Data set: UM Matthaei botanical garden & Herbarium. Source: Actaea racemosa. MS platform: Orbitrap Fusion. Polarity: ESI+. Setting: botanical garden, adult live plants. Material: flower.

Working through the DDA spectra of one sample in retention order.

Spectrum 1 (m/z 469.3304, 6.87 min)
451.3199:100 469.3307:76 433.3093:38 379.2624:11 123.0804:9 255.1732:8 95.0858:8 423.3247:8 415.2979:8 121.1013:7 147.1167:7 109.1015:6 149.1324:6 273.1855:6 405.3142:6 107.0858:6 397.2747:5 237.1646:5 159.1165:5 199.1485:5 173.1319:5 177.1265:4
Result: Ion formula C30H45O4+; adduct and structure open. Class: Steroids and steroid derivatives. Confidence 1.00.
Annotated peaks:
95.0858 C7H11+
107.0858 C8H11+
109.1015 C8H13+
123.0804 C8H11O+
147.1167 C11H15+
149.1324 C11H17+
173.1319 C13H17+
199.1485 C15H19+
237.1646 C18H21+
273.1855 C18H25O2+
379.2624 C26H35O2+ loss of C4H10O2
397.2747 C26H37O3+ loss of C4H8O
405.3142 C29H41O+ loss of CH2O2 + H2O
415.2979 C30H39O+ loss of 3 H2O
423.3247 C29H43O2+ loss of CH2O2
433.3093 C30H41O2+ loss of 2 H2O
451.3199 C30H43O3+ loss of H2O
469.3307 C30H45O4+ precursor

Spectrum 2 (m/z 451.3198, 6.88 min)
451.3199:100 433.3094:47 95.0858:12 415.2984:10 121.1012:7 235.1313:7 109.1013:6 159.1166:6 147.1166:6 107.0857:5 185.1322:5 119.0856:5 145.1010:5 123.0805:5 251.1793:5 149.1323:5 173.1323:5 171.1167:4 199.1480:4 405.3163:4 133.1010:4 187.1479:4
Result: Ion formula C30H43O3+; adduct and structure open. Confidence 0.99.
Annotated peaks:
95.0858 C7H11+
107.0857 C8H11+
109.1013 C8H13+
119.0856 C9H11+
123.0805 C8H11O+
133.1010 C10H13+
145.1010 C11H13+
147.1166 C11H15+
149.1323 C11H17+
171.1167 C13H15+
173.1323 C13H17+
185.1322 C14H17+
199.1480 C15H19+
251.1793 C19H23+
405.3163 C29H41O+ loss of CH2O2
415.2984 C30H39O+ loss of 2 H2O
433.3094 C30H41O2+ loss of H2O
451.3199 C30H43O3+ precursor

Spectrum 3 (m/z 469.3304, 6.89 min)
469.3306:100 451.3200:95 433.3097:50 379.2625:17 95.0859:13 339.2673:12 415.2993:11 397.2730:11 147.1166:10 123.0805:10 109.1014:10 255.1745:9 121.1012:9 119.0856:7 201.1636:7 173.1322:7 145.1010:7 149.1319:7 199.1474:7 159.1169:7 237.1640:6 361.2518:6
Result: Ion formula C30H45O4+; adduct and structure open. Class: Steroids and steroid derivatives. Confidence 1.00.
Annotated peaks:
95.0859 C7H11+
109.1014 C8H13+
119.0856 C9H11+
123.0805 C8H11O+
145.1010 C11H13+
147.1166 C11H15+
149.1319 C11H17+
173.1322 C13H17+
199.1474 C15H19+
201.1636 C15H21+
237.1640 C18H21+
255.1745 C18H23O+
339.2673 C24H35O+
379.2625 C26H35O2+ loss of C4H10O2
397.2730 C26H37O3+ loss of C4H8O
415.2993 C30H39O+ loss of 3 H2O
433.3097 C30H41O2+ loss of 2 H2O
451.3200 C30H43O3+ loss of H2O
469.3306 C30H45O4+ precursor

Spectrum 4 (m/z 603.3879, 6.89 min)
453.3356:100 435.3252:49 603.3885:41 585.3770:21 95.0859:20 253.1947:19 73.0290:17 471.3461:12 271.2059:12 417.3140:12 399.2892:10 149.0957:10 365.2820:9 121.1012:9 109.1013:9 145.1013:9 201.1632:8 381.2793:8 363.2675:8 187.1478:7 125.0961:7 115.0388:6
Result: Ion formula C35H55O8+; adduct and structure open. Confidence 0.99.
Annotated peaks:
73.0290 C3H5O2+
95.0859 C7H11+
109.1013 C8H13+
115.0388 C5H7O3+
125.0961 C8H13O+
145.1013 C11H13+
149.0957 C10H13O+
201.1632 C15H21+
253.1947 C19H25+
271.2059 C19H27O+
363.2675 C26H35O+
381.2793 C26H37O2+
399.2892 C26H39O3+
435.3252 C30H43O2+
453.3356 C30H45O3+
471.3461 C30H47O4+
585.3770 C35H53O7+ loss of H2O
603.3885 C35H55O8+ precursor

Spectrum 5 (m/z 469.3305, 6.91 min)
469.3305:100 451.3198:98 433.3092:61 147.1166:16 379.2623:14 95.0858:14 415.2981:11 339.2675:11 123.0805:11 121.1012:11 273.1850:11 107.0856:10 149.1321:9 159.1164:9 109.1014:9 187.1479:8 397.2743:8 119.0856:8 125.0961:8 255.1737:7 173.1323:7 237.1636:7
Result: Ion formula C30H45O4+; adduct and structure open. Class: Steroids and steroid derivatives. Confidence 1.00.
Annotated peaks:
95.0858 C7H11+
107.0856 C8H11+
109.1014 C8H13+
119.0856 C9H11+
123.0805 C8H11O+
125.0961 C8H13O+
147.1166 C11H15+
149.1321 C11H17+
173.1323 C13H17+
237.1636 C18H21+
255.1737 C18H23O+
273.1850 C18H25O2+
339.2675 C24H35O+
379.2623 C26H35O2+ loss of C4H10O2
397.2743 C26H37O3+ loss of C4H8O
415.2981 C30H39O+ loss of 3 H2O
433.3092 C30H41O2+ loss of 2 H2O
451.3198 C30H43O3+ loss of H2O
469.3305 C30H45O4+ precursor

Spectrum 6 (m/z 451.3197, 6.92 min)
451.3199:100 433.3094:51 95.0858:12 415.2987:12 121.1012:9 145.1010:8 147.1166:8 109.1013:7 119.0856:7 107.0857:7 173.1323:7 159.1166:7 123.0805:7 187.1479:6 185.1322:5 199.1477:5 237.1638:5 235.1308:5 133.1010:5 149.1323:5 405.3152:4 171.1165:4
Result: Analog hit: Maslinic acid | CC1(C)CCC2(C(=O)O)CCC3(C)C(=CCC4C5(C)CC(O)C(O)C(C)(C)C5CCC43C)C2C1 | [M+H-H2O]+ | delta -4.0313 | -H4. Ion formula C30H43O3+. The link is tentative. May be an in-source fragment of 1.
Annotated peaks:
95.0858 C7H11+
107.0857 C8H11+
109.1013 C8H13+
119.0856 C9H11+
133.1010 C10H13+
145.1010 C11H13+
147.1166 C11H15+
149.1323 C11H17+
171.1165 C13H15+
173.1323 C13H17+
185.1322 C14H17+
199.1477 C15H19+
237.1638 C18H21+
405.3152 C29H41O+ loss of CH2O2
433.3094 C30H41O2+ loss of H2O
451.3199 C30H43O3+ precursor

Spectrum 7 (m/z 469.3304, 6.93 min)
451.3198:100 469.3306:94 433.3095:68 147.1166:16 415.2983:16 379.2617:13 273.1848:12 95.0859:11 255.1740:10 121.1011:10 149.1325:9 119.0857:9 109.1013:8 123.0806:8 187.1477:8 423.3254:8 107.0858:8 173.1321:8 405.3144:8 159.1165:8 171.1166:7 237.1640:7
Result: Ion formula C30H45O4+; adduct and structure open. Class: Steroids and steroid derivatives. Confidence 1.00.
Annotated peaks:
95.0859 C7H11+
107.0858 C8H11+
109.1013 C8H13+
119.0857 C9H11+
123.0806 C8H11O+
147.1166 C11H15+
149.1325 C11H17+
171.1166 C13H15+
173.1321 C13H17+
237.1640 C18H21+
255.1740 C18H23O+
273.1848 C18H25O2+
379.2617 C26H35O2+ loss of C4H10O2
405.3144 C29H41O+ loss of CH2O2 + H2O
415.2983 C30H39O+ loss of 3 H2O
423.3254 C29H43O2+ loss of CH2O2
433.3095 C30H41O2+ loss of 2 H2O
451.3198 C30H43O3+ loss of H2O
469.3306 C30H45O4+ precursor

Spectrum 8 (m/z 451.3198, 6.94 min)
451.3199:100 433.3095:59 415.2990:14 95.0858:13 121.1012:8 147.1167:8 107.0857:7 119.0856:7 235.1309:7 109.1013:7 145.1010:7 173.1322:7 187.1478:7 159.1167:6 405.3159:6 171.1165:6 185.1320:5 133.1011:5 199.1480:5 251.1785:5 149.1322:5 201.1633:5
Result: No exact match. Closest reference: Maslinic acid, CC1(C)CCC2(C(=O)O)CCC3(C)C(=CCC4C5(C)CC(O)C(O)C(C)(C)C5CCC43C)C2C1 ([M+H-H2O]+ 455.3520), shifted by -4.0313 (-H4). Ion formula C30H43O3+. Treat the relationship as a lead only. May be an in-source fragment of 3.
Annotated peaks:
95.0858 C7H11+
107.0857 C8H11+
109.1013 C8H13+
119.0856 C9H11+
133.1011 C10H13+
145.1010 C11H13+
147.1167 C11H15+
149.1322 C11H17+
171.1165 C13H15+
173.1322 C13H17+
185.1320 C14H17+
199.1480 C15H19+
201.1633 C15H21+
251.1785 C19H23+
405.3159 C29H41O+ loss of CH2O2
433.3095 C30H41O2+ loss of H2O
451.3199 C30H43O3+ precursor

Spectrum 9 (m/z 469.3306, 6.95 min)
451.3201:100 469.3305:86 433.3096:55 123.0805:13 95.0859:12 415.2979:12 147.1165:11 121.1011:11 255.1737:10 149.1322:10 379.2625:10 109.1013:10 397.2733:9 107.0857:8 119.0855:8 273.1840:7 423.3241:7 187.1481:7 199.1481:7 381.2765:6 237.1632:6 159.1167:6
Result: Ion formula C30H45O4+; adduct and structure open. Class: Steroids and steroid derivatives. Confidence 1.00.
Annotated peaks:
95.0859 C7H11+
107.0857 C8H11+
109.1013 C8H13+
119.0855 C9H11+
123.0805 C8H11O+
147.1165 C11H15+
149.1322 C11H17+
199.1481 C15H19+
237.1632 C18H21+
255.1737 C18H23O+
273.1840 C18H25O2+
379.2625 C26H35O2+ loss of C4H10O2
397.2733 C26H37O3+ loss of C4H8O
415.2979 C30H39O+ loss of 3 H2O
423.3241 C29H43O2+ loss of CH2O2
433.3096 C30H41O2+ loss of 2 H2O
451.3201 C30H43O3+ loss of H2O
469.3305 C30H45O4+ precursor

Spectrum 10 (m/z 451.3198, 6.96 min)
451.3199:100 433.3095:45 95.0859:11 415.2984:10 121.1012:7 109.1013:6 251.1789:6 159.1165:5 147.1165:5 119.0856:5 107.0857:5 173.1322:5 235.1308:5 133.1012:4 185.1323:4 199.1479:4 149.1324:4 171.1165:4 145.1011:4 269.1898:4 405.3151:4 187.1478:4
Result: Ion formula C30H43O3+; adduct and structure open. Confidence 0.99.
Annotated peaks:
95.0859 C7H11+
107.0857 C8H11+
109.1013 C8H13+
119.0856 C9H11+
133.1012 C10H13+
145.1011 C11H13+
147.1165 C11H15+
149.1324 C11H17+
171.1165 C13H15+
173.1322 C13H17+
185.1323 C14H17+
199.1479 C15H19+
251.1789 C19H23+
269.1898 C19H25O+
405.3151 C29H41O+ loss of CH2O2
415.2984 C30H39O+ loss of 2 H2O
433.3095 C30H41O2+ loss of H2O
451.3199 C30H43O3+ precursor

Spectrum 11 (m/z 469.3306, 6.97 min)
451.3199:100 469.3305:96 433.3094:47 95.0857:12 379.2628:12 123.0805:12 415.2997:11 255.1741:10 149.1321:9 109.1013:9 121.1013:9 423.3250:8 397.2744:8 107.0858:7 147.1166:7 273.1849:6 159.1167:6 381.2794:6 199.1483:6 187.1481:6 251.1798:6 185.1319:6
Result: Ion formula C30H45O4+; adduct and structure open. Class: Steroids and steroid derivatives. Confidence 1.00.
Annotated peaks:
95.0857 C7H11+
107.0858 C8H11+
109.1013 C8H13+
123.0805 C8H11O+
147.1166 C11H15+
149.1321 C11H17+
185.1319 C14H17+
199.1483 C15H19+
251.1798 C19H23+
255.1741 C18H23O+
273.1849 C18H25O2+
379.2628 C26H35O2+ loss of C4H10O2
381.2794 C26H37O2+ loss of C4H8O2
397.2744 C26H37O3+ loss of C4H8O
415.2997 C30H39O+ loss of 3 H2O
423.3250 C29H43O2+ loss of CH2O2
433.3094 C30H41O2+ loss of 2 H2O
451.3199 C30H43O3+ loss of H2O
469.3305 C30H45O4+ precursor

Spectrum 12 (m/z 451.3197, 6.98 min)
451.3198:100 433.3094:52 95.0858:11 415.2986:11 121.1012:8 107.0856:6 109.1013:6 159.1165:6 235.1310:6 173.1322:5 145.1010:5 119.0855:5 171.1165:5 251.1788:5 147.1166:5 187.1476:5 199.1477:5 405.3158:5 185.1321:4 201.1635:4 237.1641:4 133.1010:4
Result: Ion formula C30H43O3+; adduct and structure open. Confidence 0.99.
Annotated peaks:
95.0858 C7H11+
107.0856 C8H11+
109.1013 C8H13+
119.0855 C9H11+
133.1010 C10H13+
145.1010 C11H13+
147.1166 C11H15+
171.1165 C13H15+
173.1322 C13H17+
185.1321 C14H17+
199.1477 C15H19+
201.1635 C15H21+
237.1641 C18H21+
251.1788 C19H23+
405.3158 C29H41O+ loss of CH2O2
415.2986 C30H39O+ loss of 2 H2O
433.3094 C30H41O2+ loss of H2O
451.3198 C30H43O3+ precursor

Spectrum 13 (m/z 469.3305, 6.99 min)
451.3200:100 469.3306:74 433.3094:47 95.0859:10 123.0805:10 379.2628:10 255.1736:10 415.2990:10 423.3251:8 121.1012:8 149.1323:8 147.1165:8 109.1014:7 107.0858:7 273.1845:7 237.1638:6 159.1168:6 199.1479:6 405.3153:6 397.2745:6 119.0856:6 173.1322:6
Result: Ion formula C30H45O4+; adduct and structure open. Class: Steroids and steroid derivatives. Confidence 1.00.
Annotated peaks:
95.0859 C7H11+
107.0858 C8H11+
109.1014 C8H13+
119.0856 C9H11+
123.0805 C8H11O+
147.1165 C11H15+
149.1323 C11H17+
173.1322 C13H17+
199.1479 C15H19+
237.1638 C18H21+
255.1736 C18H23O+
273.1845 C18H25O2+
379.2628 C26H35O2+ loss of C4H10O2
397.2745 C26H37O3+ loss of C4H8O
405.3153 C29H41O+ loss of CH2O2 + H2O
415.2990 C30H39O+ loss of 3 H2O
423.3251 C29H43O2+ loss of CH2O2
433.3094 C30H41O2+ loss of 2 H2O
451.3200 C30H43O3+ loss of H2O
469.3306 C30H45O4+ precursor

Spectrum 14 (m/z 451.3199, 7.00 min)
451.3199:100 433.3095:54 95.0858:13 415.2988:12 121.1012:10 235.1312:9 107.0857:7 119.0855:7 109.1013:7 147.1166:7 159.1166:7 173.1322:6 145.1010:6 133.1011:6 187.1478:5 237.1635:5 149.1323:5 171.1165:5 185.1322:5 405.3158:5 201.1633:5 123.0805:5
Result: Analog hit: Maslinic acid | CC1(C)CCC2(C(=O)O)CCC3(C)C(=CCC4C5(C)CC(O)C(O)C(C)(C)C5CCC43C)C2C1 | [M+H-H2O]+ | delta -4.0313 | -H4. That gives C30H43O3+. The formula is firmer than the structure. Possibly an in-source product of 9.
Annotated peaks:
95.0858 C7H11+
107.0857 C8H11+
109.1013 C8H13+
119.0855 C9H11+
133.1011 C10H13+
145.1010 C11H13+
147.1166 C11H15+
149.1323 C11H17+
171.1165 C13H15+
173.1322 C13H17+
185.1322 C14H17+
201.1633 C15H21+
237.1635 C18H21+
405.3158 C29H41O+ loss of CH2O2
433.3095 C30H41O2+ loss of H2O
451.3199 C30H43O3+ precursor

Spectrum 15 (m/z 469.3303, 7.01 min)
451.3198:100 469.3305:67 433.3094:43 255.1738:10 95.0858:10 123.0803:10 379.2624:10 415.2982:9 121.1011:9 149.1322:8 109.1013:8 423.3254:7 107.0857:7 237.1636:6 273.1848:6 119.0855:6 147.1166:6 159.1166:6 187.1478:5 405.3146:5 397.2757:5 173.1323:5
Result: Ion formula C30H45O4+; adduct and structure open. Class: Steroids and steroid derivatives. Confidence 1.00.
Annotated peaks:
95.0858 C7H11+
107.0857 C8H11+
109.1013 C8H13+
119.0855 C9H11+
123.0803 C8H11O+
147.1166 C11H15+
149.1322 C11H17+
173.1323 C13H17+
237.1636 C18H21+
255.1738 C18H23O+
273.1848 C18H25O2+
379.2624 C26H35O2+ loss of C4H10O2
397.2757 C26H37O3+ loss of C4H8O
405.3146 C29H41O+ loss of CH2O2 + H2O
415.2982 C30H39O+ loss of 3 H2O
423.3254 C29H43O2+ loss of CH2O2
433.3094 C30H41O2+ loss of 2 H2O
451.3198 C30H43O3+ loss of H2O
469.3305 C30H45O4+ precursor

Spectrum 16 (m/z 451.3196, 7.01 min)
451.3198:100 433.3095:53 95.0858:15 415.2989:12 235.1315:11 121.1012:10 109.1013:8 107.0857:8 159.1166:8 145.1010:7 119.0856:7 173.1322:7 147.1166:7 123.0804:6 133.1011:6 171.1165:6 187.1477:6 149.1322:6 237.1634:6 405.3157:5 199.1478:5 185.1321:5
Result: Ion formula C30H43O3+; adduct and structure open. Confidence 0.99.
Annotated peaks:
95.0858 C7H11+
107.0857 C8H11+
109.1013 C8H13+
119.0856 C9H11+
123.0804 C8H11O+
133.1011 C10H13+
145.1010 C11H13+
147.1166 C11H15+
149.1322 C11H17+
171.1165 C13H15+
173.1322 C13H17+
185.1321 C14H17+
199.1478 C15H19+
237.1634 C18H21+
405.3157 C29H41O+ loss of CH2O2
415.2989 C30H39O+ loss of 2 H2O
433.3095 C30H41O2+ loss of H2O
451.3198 C30H43O3+ precursor

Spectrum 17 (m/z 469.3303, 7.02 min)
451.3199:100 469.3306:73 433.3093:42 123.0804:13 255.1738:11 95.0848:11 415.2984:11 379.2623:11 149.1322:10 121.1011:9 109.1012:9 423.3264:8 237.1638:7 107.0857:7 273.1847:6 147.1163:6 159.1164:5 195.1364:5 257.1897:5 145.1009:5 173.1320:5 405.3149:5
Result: Ion formula C30H45O4+; adduct and structure open. Class: Steroids and steroid derivatives. Confidence 1.00.
Annotated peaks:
95.0848 C7H11+
107.0857 C8H11+
109.1012 C8H13+
123.0804 C8H11O+
145.1009 C11H13+
147.1163 C11H15+
149.1322 C11H17+
173.1320 C13H17+
237.1638 C18H21+
255.1738 C18H23O+
257.1897 C18H25O+
273.1847 C18H25O2+
379.2623 C26H35O2+ loss of C4H10O2
405.3149 C29H41O+ loss of CH2O2 + H2O
415.2984 C30H39O+ loss of 3 H2O
423.3264 C29H43O2+ loss of CH2O2
433.3093 C30H41O2+ loss of 2 H2O
451.3199 C30H43O3+ loss of H2O
469.3306 C30H45O4+ precursor

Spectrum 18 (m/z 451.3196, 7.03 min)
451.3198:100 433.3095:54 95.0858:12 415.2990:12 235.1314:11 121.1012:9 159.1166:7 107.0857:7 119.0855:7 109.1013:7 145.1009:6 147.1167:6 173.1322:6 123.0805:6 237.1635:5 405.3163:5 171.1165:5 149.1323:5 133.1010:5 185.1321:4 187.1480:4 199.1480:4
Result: Ion formula C30H43O3+; adduct and structure open. Confidence 0.99. Possibly an in-source product of 13.
Annotated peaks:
95.0858 C7H11+
107.0857 C8H11+
109.1013 C8H13+
119.0855 C9H11+
123.0805 C8H11O+
133.1010 C10H13+
145.1009 C11H13+
147.1167 C11H15+
149.1323 C11H17+
171.1165 C13H15+
173.1322 C13H17+
185.1321 C14H17+
199.1480 C15H19+
237.1635 C18H21+
405.3163 C29H41O+ loss of CH2O2
415.2990 C30H39O+ loss of 2 H2O
433.3095 C30H41O2+ loss of H2O
451.3198 C30H43O3+ precursor

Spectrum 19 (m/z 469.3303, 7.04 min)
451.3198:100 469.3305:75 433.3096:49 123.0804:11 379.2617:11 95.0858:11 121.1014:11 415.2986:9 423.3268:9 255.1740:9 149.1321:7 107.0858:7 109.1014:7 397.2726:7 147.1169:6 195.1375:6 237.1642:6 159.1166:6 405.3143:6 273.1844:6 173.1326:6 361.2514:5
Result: Ion formula C30H45O4+; adduct and structure open. Class: Steroids and steroid derivatives. Confidence 1.00.
Annotated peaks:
95.0858 C7H11+
107.0858 C8H11+
109.1014 C8H13+
123.0804 C8H11O+
147.1169 C11H15+
149.1321 C11H17+
173.1326 C13H17+
195.1375 C12H19O2+
237.1642 C18H21+
255.1740 C18H23O+
273.1844 C18H25O2+
379.2617 C26H35O2+ loss of C4H10O2
397.2726 C26H37O3+ loss of C4H8O
405.3143 C29H41O+ loss of CH2O2 + H2O
415.2986 C30H39O+ loss of 3 H2O
423.3268 C29H43O2+ loss of CH2O2
433.3096 C30H41O2+ loss of 2 H2O
451.3198 C30H43O3+ loss of H2O
469.3305 C30H45O4+ precursor

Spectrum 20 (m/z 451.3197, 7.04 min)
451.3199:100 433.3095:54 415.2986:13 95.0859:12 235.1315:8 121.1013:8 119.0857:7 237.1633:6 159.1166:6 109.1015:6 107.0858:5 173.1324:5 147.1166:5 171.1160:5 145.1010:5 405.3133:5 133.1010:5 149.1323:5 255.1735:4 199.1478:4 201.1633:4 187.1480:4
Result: Level 3: related to the [M+H-H2O]+ ion of Deoxycholic acid, CC(CCC(=O)O)C1CCC2C3CCC4CC(O)CCC4(C)C3CC(O)C12C, with +C6H4 (+76.0313 Da). That gives C30H43O3+. The scaffold is a hypothesis. May be an in-source fragment of 15.
Annotated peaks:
95.0859 C7H11+
107.0858 C8H11+
109.1015 C8H13+
119.0857 C9H11+
133.1010 C10H13+
145.1010 C11H13+
147.1166 C11H15+
149.1323 C11H17+
171.1160 C13H15+
173.1324 C13H17+
199.1478 C15H19+
201.1633 C15H21+
237.1633 C18H21+
415.2986 C30H39O+ loss of 2 H2O
433.3095 C30H41O2+ loss of H2O
451.3199 C30H43O3+ precursor

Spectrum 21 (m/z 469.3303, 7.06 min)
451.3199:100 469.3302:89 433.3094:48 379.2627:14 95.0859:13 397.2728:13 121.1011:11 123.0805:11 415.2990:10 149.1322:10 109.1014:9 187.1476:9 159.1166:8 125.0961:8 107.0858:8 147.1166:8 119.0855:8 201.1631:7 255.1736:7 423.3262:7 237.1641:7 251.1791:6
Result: Ion formula C30H45O4+; adduct and structure open. Class: Steroids and steroid derivatives. Confidence 1.00.
Annotated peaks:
95.0859 C7H11+
107.0858 C8H11+
109.1014 C8H13+
119.0855 C9H11+
123.0805 C8H11O+
125.0961 C8H13O+
147.1166 C11H15+
149.1322 C11H17+
201.1631 C15H21+
237.1641 C18H21+
251.1791 C19H23+
255.1736 C18H23O+
379.2627 C26H35O2+ loss of C4H10O2
397.2728 C26H37O3+ loss of C4H8O
415.2990 C30H39O+ loss of 3 H2O
423.3262 C29H43O2+ loss of CH2O2
433.3094 C30H41O2+ loss of 2 H2O
451.3199 C30H43O3+ loss of H2O
469.3302 C30H45O4+ precursor

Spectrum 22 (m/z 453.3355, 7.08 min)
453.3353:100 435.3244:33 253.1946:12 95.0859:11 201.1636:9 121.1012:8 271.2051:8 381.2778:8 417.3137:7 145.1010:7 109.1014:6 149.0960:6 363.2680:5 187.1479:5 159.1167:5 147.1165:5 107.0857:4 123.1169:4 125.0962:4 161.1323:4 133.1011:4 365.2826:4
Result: Ion formula C30H45O3+; adduct and structure open. Confidence 1.00.
Annotated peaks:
95.0859 C7H11+
107.0857 C8H11+
109.1014 C8H13+
123.1169 C9H15+
125.0962 C8H13O+
133.1011 C10H13+
145.1010 C11H13+
147.1165 C11H15+
149.0960 C10H13O+
161.1323 C12H17+
201.1636 C15H21+
253.1946 C19H25+
271.2051 C19H27O+
363.2680 C26H35O+ loss of C4H10O2
365.2826 C26H37O+ loss of C4H8O2
381.2778 C26H37O2+ loss of C4H8O
417.3137 C30H41O+ loss of 2 H2O
435.3244 C30H43O2+ loss of H2O
453.3353 C30H45O3+ precursor

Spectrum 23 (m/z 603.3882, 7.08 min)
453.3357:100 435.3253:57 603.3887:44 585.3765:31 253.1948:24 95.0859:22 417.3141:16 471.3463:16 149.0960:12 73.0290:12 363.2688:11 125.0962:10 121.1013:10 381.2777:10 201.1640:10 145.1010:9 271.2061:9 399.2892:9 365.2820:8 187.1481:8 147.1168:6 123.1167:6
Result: Ion formula C35H55O8+; adduct and structure open. Confidence 1.00.
Annotated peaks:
73.0290 C3H5O2+
95.0859 C7H11+
123.1167 C9H15+
125.0962 C8H13O+
145.1010 C11H13+
147.1168 C11H15+
149.0960 C10H13O+
201.1640 C15H21+
253.1948 C19H25+
271.2061 C19H27O+
363.2688 C26H35O+
381.2777 C26H37O2+
399.2892 C26H39O3+
435.3253 C30H43O2+
453.3357 C30H45O3+
471.3463 C30H47O4+
585.3765 C35H53O7+ loss of H2O
603.3887 C35H55O8+ precursor

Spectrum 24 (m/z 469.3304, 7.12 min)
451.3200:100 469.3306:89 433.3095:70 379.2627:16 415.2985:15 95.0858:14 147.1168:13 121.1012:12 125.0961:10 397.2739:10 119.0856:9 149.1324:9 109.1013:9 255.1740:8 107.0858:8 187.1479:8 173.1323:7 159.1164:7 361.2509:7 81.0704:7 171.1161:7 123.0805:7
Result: Ion formula C30H45O4+; adduct and structure open. Class: Steroids and steroid derivatives. Confidence 1.00.
Annotated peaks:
81.0704 C6H9+
95.0858 C7H11+
107.0858 C8H11+
109.1013 C8H13+
119.0856 C9H11+
123.0805 C8H11O+
125.0961 C8H13O+
147.1168 C11H15+
149.1324 C11H17+
171.1161 C13H15+
173.1323 C13H17+
255.1740 C18H23O+
379.2627 C26H35O2+ loss of C4H10O2
397.2739 C26H37O3+ loss of C4H8O
415.2985 C30H39O+ loss of 3 H2O
433.3095 C30H41O2+ loss of 2 H2O
451.3200 C30H43O3+ loss of H2O
469.3306 C30H45O4+ precursor

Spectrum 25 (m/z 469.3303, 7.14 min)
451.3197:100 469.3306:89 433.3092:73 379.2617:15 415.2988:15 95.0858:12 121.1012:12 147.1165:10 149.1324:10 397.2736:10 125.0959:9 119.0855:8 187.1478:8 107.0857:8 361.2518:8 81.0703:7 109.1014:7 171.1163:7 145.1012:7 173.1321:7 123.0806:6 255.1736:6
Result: Ion formula C30H45O4+; adduct and structure open. Class: Steroids and steroid derivatives. Confidence 1.00.
Annotated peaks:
81.0703 C6H9+
95.0858 C7H11+
107.0857 C8H11+
109.1014 C8H13+
119.0855 C9H11+
123.0806 C8H11O+
125.0959 C8H13O+
145.1012 C11H13+
147.1165 C11H15+
149.1324 C11H17+
171.1163 C13H15+
173.1321 C13H17+
255.1736 C18H23O+
379.2617 C26H35O2+ loss of C4H10O2
397.2736 C26H37O3+ loss of C4H8O
415.2988 C30H39O+ loss of 3 H2O
433.3092 C30H41O2+ loss of 2 H2O
451.3197 C30H43O3+ loss of H2O
469.3306 C30H45O4+ precursor
